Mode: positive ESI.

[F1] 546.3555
1) pk 104.1068 703 = C5H14NO+
2) pk 124.9999 115 = C2H6O4P+
3) pk 184.0731 1000 = C5H15NO4P+
4) pk 485.2634 41
5) pk 544.3363 173
6) pk 546.3538 588 = C28H53NO7P+ precursor
Identity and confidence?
Fragments are those of a lysophosphatidylcholine. Mass fits LPC 20:3, C28H52NO7P, as [M+H]+. Elutes at 724 s.

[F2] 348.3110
1) pk 71.0856 94 = C5H11+
2) pk 81.0701 95 = C6H9+
3) pk 95.0857 229 = C7H11+
4) pk 97.1016 45 = C7H13+
5) pk 109.1015 114 = C8H13+
6) pk 123.1172 53 = C9H15+
7) pk 137.1317 34 = C10H17+
8) pk 239.2368 864 = C16H31O+
9) pk 313.2736 1000 = C19H37O3+ (H2O + NH3 lost)
10) pk 331.2839 227 = C19H39O4+ (NH3 lost)
Identity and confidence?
[M+NH4]+ of MG 16:0, C19H38O4; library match, given at the level the spectrum supports. Elutes at 879 s.

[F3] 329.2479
1) pk 81.0701 162 = C6H9+
2) pk 93.0697 235 = C7H9+
3) pk 109.1017 179 = C8H13+
4) pk 121.1011 151 = C9H13+
5) pk 133.1015 167 = C10H13+
6) pk 135.1165 88 = C10H15+
7) pk 145.1014 144 = C11H13+
8) pk 147.1175 98 = C11H15+
9) pk 161.1328 121 = C12H17+
10) pk 173.1331 87 = C13H17+
11) pk 187.1495 74
12) pk 239.2367 190
13) pk 313.2736 219
14) pk 329.2476 1000 = C22H33O2+ precursor
What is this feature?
Composition C22H33O2+; not identified further. (p = 1.00). Elutes at 886 s.

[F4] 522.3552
1) pk 86.0965 213 = C5H12N+
2) pk 104.1070 562 = C5H14NO+
3) pk 105.1103 32
4) pk 124.9998 173 = C2H6O4P+
5) pk 166.0627 56 = C5H13NO3P+
6) pk 184.0734 1000 = C5H15NO4P+
7) pk 185.0766 70
8) pk 339.2897 30
9) pk 504.3445 29
10) pk 522.3553 892 = C26H53NO7P+ precursor
Annotation?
[M+H]+ of LPC 18:1, C26H52NO7P (rule-based lipid annotation). Elutes at 725 s.

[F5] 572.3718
1) pk 86.0966 152 = C5H12N+
2) pk 104.1068 463 = C5H14NO+
3) pk 105.1105 27
4) pk 125.0001 111 = C2H6O4P+
5) pk 184.0731 1000 = C5H15NO4P+
6) pk 570.3527 33
7) pk 572.3702 547 = C30H55NO7P+ precursor
Which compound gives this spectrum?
Level 3: LPC 22:4 | C30H54NO7P | [M+H]+. Elutes at 735 s.

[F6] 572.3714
1) pk 86.0965 167 = C5H12N+
2) pk 104.1071 511 = C5H14NO+
3) pk 105.1102 28
4) pk 124.9999 113 = C2H6O4P+
5) pk 184.0734 1000 = C5H15NO4P+
6) pk 185.0770 49
7) pk 572.3701 388 = C30H55NO7P+ precursor
Best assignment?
Fragments are those of a lysophosphatidylcholine. Mass fits LPC 22:4, C30H54NO7P, as [M+H]+. Double-bond position and branching are not determined. Elutes at 738 s.

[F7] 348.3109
1) pk 71.0852 116 = C5H11+
2) pk 81.0698 117 = C6H9+
3) pk 95.0854 247 = C7H11+
4) pk 97.1010 68 = C7H13+
5) pk 109.1011 142 = C8H13+
6) pk 123.1162 55 = C9H15+
7) pk 137.1323 34 = C10H17+
8) pk 239.2369 844 = C16H31O+
9) pk 313.2737 1000 = C19H37O3+ (H2O + NH3 lost)
10) pk 331.2838 207 = C19H39O4+ (NH3 lost)
Best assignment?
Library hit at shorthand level: MG 16:0 | C19H38O4 | [M+NH4]+. Elutes at 878 s.

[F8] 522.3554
1) pk 86.0963 175 = C5H12N+
2) pk 104.1069 493 = C5H14NO+
3) pk 124.9996 138 = C2H6O4P+
4) pk 166.0628 42 = C5H13NO3P+
5) pk 184.0732 1000 = C5H15NO4P+
6) pk 522.3538 463 = C26H53NO7P+ precursor
Identity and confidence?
lysophosphatidylcholine; LPC 18:1; C26H52NO7P; [M+H]+. Elutes at 739 s.

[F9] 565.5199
1) pk 83.0860 203 = C6H11+
2) pk 95.0860 195 = C7H11+
3) pk 97.1017 197 = C7H13+
4) pk 109.1011 166 = C8H13+
5) pk 111.1173 125 = C8H15+
6) pk 121.1012 171 = C9H13+
7) pk 125.0963 93 = C8H13O+
8) pk 135.1171 196 = C10H15+
9) pk 139.1116 87 = C9H15O+
10) pk 149.1333 144 = C11H17+
11) pk 153.1279 101 = C10H17O+
12) pk 265.2526 1000 = C18H33O+
13) pk 283.2639 613 = C18H35O2+
14) pk 547.5071 99 = C36H67O3+ (H2O lost)
What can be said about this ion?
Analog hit: DG 36:2 | [M+H]+ | delta -56.0262 | -C3H4O. So [M+H]+ of C36H68O4. The scaffold is a hypothesis. Elutes at 967 s.

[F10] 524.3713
1) pk 86.0964 107 = C5H12N+
2) pk 104.1073 27
3) pk 124.9998 79 = C2H6O4P+
4) pk 184.0733 1000 = C5H15NO4P+
5) pk 185.0767 56
6) pk 524.3704 161 = C26H55NO7P+ precursor
What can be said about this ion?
Lipid: LPC 18:0 (C26H54NO7P, [M+H]+). Elutes at 765 s.

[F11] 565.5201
1) pk 69.0696 73 = C5H9+
2) pk 83.0856 142 = C6H11+
3) pk 95.0859 176 = C7H11+
4) pk 97.1011 202 = C7H13+
5) pk 109.1010 110 = C8H13+
6) pk 111.1172 95 = C8H15+
7) pk 121.1015 166 = C9H13+
8) pk 135.1168 189 = C10H15+
9) pk 139.1121 84 = C9H15O+
10) pk 149.1328 126 = C11H17+
11) pk 247.2418 227 = C18H31+
12) pk 265.2528 1000 = C18H33O+
13) pk 283.2634 636 = C18H35O2+
14) pk 547.5073 86 = C36H67O3+ (H2O lost)
What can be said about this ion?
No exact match. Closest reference: DG 36:2 ([M+H]+ 621.5453), shifted by -56.0262 (-C3H4O). Ion C36H69O4+, neutral C36H68O4. The link is tentative. Elutes at 966 s.

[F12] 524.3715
1) pk 86.0964 180 = C5H12N+
2) pk 104.1070 481 = C5H14NO+
3) pk 124.9997 130 = C2H6O4P+
4) pk 166.0623 35
5) pk 184.0732 1000 = C5H15NO4P+
6) pk 524.3699 399 = C26H55NO7P+ precursor
Annotation?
LPC 18:0, C26H54NO7P, [M+H]+; lysophosphatidylcholine by its class-specific fragments. Branching and the place of the chain on the backbone are not determined. Elutes at 797 s.

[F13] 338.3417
1) pk 69.0699 70 = C5H9+
2) pk 81.0700 75 = C6H9+
3) pk 83.0857 168 = C6H11+
4) pk 93.0699 57 = C7H9+
5) pk 95.0856 98 = C7H11+
6) pk 97.1012 135 = C7H13+
7) pk 100.0758 70 = C5H10NO+
8) pk 109.1015 57 = C8H13+
9) pk 111.0807 54 = C7H11O+
10) pk 114.0914 61 = C6H12NO+
11) pk 121.1011 69 = C9H13+
12) pk 303.3049 79 = C22H39+ (H2O + NH3 lost)
13) pk 321.3150 195 = C22H41O+ (NH3 lost)
14) pk 338.3414 1000 = C22H44NO+ precursor
Annotation?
[M+H]+ of C22H43NO. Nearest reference: FA 22:1 amide; the fit is partial. Elutes at 1073 s.

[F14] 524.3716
1) pk 86.0964 103 = C5H12N+
2) pk 104.1069 29
3) pk 124.9997 88 = C2H6O4P+
4) pk 184.0733 1000 = C5H15NO4P+
5) pk 185.0763 56
6) pk 524.3702 155 = C26H55NO7P+ precursor
Identity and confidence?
Level 3: LPC 18:0 | C26H54NO7P | [M+H]+. Branching and the place of the chain on the backbone are not determined. Elutes at 768 s.

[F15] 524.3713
1) pk 86.0964 181 = C5H12N+
2) pk 104.1070 502 = C5H14NO+
3) pk 124.9998 132 = C2H6O4P+
4) pk 166.0633 38
5) pk 184.0733 1000 = C5H15NO4P+
6) pk 524.3704 427 = C26H55NO7P+ precursor
Best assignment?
Fragments are those of a lysophosphatidylcholine. Mass fits LPC 18:0, C26H54NO7P, as [M+H]+. The spectrum gives chain length, not branching or attachment site. Elutes at 796 s.

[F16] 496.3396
1) pk 86.0964 209 = C5H12N+
2) pk 104.1069 536 = C5H14NO+
3) pk 124.9997 160 = C2H6O4P+
4) pk 166.0628 37
5) pk 184.0733 1000 = C5H15NO4P+
6) pk 185.0763 55
7) pk 313.2742 28
8) pk 496.3393 501 = C24H51NO7P+ precursor
Annotation?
LPC 16:0, C24H50NO7P, [M+H]+; lysophosphatidylcholine by its class-specific fragments. Elutes at 718 s.

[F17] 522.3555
1) pk 86.0963 191 = C5H12N+
2) pk 104.1069 495 = C5H14NO+
3) pk 124.9997 142 = C2H6O4P+
4) pk 184.0730 1000 = C5H15NO4P+
5) pk 522.3542 435 = C26H53NO7P+ precursor
Identity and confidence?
Fragments are those of a lysophosphatidylcholine. Mass fits LPC 18:1, C26H52NO7P, as [M+H]+. Elutes at 740 s.

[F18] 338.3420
1) pk 69.0699 78 = C5H9+
2) pk 81.0700 87 = C6H9+
3) pk 83.0857 185 = C6H11+
4) pk 93.0702 73 = C7H9+
5) pk 95.0855 100 = C7H11+
6) pk 97.1013 164 = C7H13+
7) pk 100.0762 77 = C5H10NO+
8) pk 109.1010 64 = C8H13+
9) pk 111.1172 63 = C8H15+
10) pk 114.0914 75 = C6H12NO+
11) pk 135.1167 65 = C10H15+
12) pk 303.3047 72 = C22H39+ (H2O + NH3 lost)
13) pk 321.3150 207 = C22H41O+ (NH3 lost)
14) pk 338.3412 1000 = C22H44NO+ precursor
Which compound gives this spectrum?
[M+H]+ of C22H43NO. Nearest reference: FA 22:1 amide; the fit is partial. (fatty acid amide). Elutes at 1090 s.

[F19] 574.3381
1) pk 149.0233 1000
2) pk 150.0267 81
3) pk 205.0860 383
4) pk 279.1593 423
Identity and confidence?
Not annotated. Elutes at 751 s.

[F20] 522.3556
1) pk 86.0965 198 = C5H12N+
2) pk 104.1070 513 = C5H14NO+
3) pk 105.1103 29
4) pk 124.9999 160 = C2H6O4P+
5) pk 166.0629 45 = C5H13NO3P+
6) pk 184.0735 1000 = C5H15NO4P+
7) pk 185.0768 62
8) pk 339.2898 24
9) pk 504.3454 23
10) pk 522.3549 597 = C26H53NO7P+ precursor
What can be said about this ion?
Lipid: LPC 18:1 (C26H52NO7P, [M+H]+). Elutes at 727 s.

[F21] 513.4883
1) pk 71.0858 82 = C5H11+
2) pk 85.1013 169 = C6H13+
3) pk 95.0853 209 = C7H11+
4) pk 109.1012 137 = C8H13+
5) pk 123.1175 73 = C9H15+
6) pk 137.1325 41 = C10H17+
7) pk 239.2368 1000 = C16H31O+
8) pk 257.2476 900 = C16H33O2+
What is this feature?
Composition C32H65O4+; not identified further. (p = 1.00). Elutes at 946 s.

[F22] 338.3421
1) pk 69.0697 84 = C5H9+
2) pk 81.0700 73 = C6H9+
3) pk 83.0855 201 = C6H11+
4) pk 95.0855 114 = C7H11+
5) pk 97.1012 157 = C7H13+
6) pk 100.0755 81 = C5H10NO+
7) pk 107.0855 71 = C8H11+
8) pk 111.0805 65
9) pk 114.0913 71 = C6H12NO+
10) pk 121.1008 73 = C9H13+
11) pk 135.1167 61 = C10H15+
12) pk 303.3049 81 = C22H39+ (H2O + NH3 lost)
13) pk 321.3155 204 = C22H41O+ (NH3 lost)
14) pk 338.3416 1000 = C22H44NO+ precursor
Best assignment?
Tentative: FA 22:1 amide (C22H43NO, [M+H]+). The chain is known only by its carbons and double bonds. Class: fatty acid amide. Elutes at 1089 s.

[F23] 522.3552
1) pk 86.0964 112 = C5H12N+
2) pk 104.1070 23
3) pk 124.9997 96 = C2H6O4P+
4) pk 184.0732 1000 = C5H15NO4P+
5) pk 185.0765 57
6) pk 522.3546 177 = C26H53NO7P+ precursor
Annotation?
[M+H]+ of LPC 18:1, C26H52NO7P (rule-based lipid annotation). Elutes at 711 s.

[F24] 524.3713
1) pk 86.0963 103 = C5H12N+
2) pk 104.1070 23
3) pk 124.9996 86 = C2H6O4P+
4) pk 184.0732 1000 = C5H15NO4P+
5) pk 185.0766 59
6) pk 524.3702 165 = C26H55NO7P+ precursor
Identity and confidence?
LPC 18:0, C26H54NO7P, [M+H]+; lysophosphatidylcholine by its class-specific fragments. Elutes at 767 s.

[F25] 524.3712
1) pk 86.0965 195 = C5H12N+
2) pk 104.1069 535 = C5H14NO+
3) pk 105.1104 34
4) pk 124.9997 151 = C2H6O4P+
5) pk 166.0629 53 = C5H13NO3P+
6) pk 184.0732 1000 = C5H15NO4P+
7) pk 185.0765 66
8) pk 341.3048 30
9) pk 506.3589 24
10) pk 524.3700 734 = C26H55NO7P+ precursor
Identity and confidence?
Level 3: LPC 18:0 | C26H54NO7P | [M+H]+. Elutes at 782 s.

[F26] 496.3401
1) pk 86.0962 204 = C5H12N+
2) pk 104.1068 484 = C5H14NO+
3) pk 124.9995 149 = C2H6O4P+
4) pk 184.0730 1000 = C5H15NO4P+
5) pk 496.3385 422 = C24H51NO7P+ precursor
Annotation?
Fragments are those of a lysophosphatidylcholine. Mass fits LPC 16:0, C24H50NO7P, as [M+H]+. Elutes at 721 s.

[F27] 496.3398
1) pk 86.0961 202 = C5H12N+
2) pk 104.1066 493 = C5H14NO+
3) pk 124.9994 142 = C2H6O4P+
4) pk 166.0623 42 = C5H13NO3P+
5) pk 184.0728 1000 = C5H15NO4P+
6) pk 185.0770 50
7) pk 313.2730 27
8) pk 496.3376 446 = C24H51NO7P+ precursor
Annotation?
Fragments are those of a lysophosphatidylcholine. Mass fits LPC 16:0, C24H50NO7P, as [M+H]+. Elutes at 720 s.

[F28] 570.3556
1) pk 86.0964 160 = C5H12N+
2) pk 104.1069 500 = C5H14NO+
3) pk 124.9996 116 = C2H6O4P+
4) pk 184.0733 1000 = C5H15NO4P+
5) pk 570.3545 523 = C30H53NO7P+ precursor
Which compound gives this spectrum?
LPC 22:5, C30H52NO7P, [M+H]+; lysophosphatidylcholine by its class-specific fragments. Elutes at 717 s.

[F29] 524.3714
1) pk 86.0965 193 = C5H12N+
2) pk 104.1071 555 = C5H14NO+
3) pk 105.1101 33
4) pk 124.9998 165 = C2H6O4P+
5) pk 166.0627 54 = C5H13NO3P+
6) pk 184.0736 1000 = C5H15NO4P+
7) pk 185.0767 65
8) pk 258.1111 20
9) pk 341.3055 37
10) pk 506.3608 30
11) pk 524.3714 854 = C26H55NO7P+ precursor
Which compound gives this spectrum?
LPC 18:0, C26H54NO7P, [M+H]+; lysophosphatidylcholine by its class-specific fragments. Branching and the place of the chain on the backbone are not determined. Elutes at 779 s.

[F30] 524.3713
1) pk 86.0966 169 = C5H12N+
2) pk 104.1070 479 = C5H14NO+
3) pk 124.9999 128 = C2H6O4P+
4) pk 166.0630 33
5) pk 184.0736 1000 = C5H15NO4P+
6) pk 185.0769 52
7) pk 341.3060 21
8) pk 524.3713 432 = C26H55NO7P+ precursor
Identity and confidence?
Level 3: LPC 18:0 | C26H54NO7P | [M+H]+. Elutes at 795 s.

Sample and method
Organism: Mus musculus
MS platform: impact II
Preparation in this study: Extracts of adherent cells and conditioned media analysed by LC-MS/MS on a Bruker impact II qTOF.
Sample metadata: strain: RAW264.7; treatment: unexposed control; time: 3 h post exposure; material: conditioned medium
Data set: Burkholderia thailandensis-exposed Murine Airway Epithelial and Murine Macrophage Cells and Monocultures
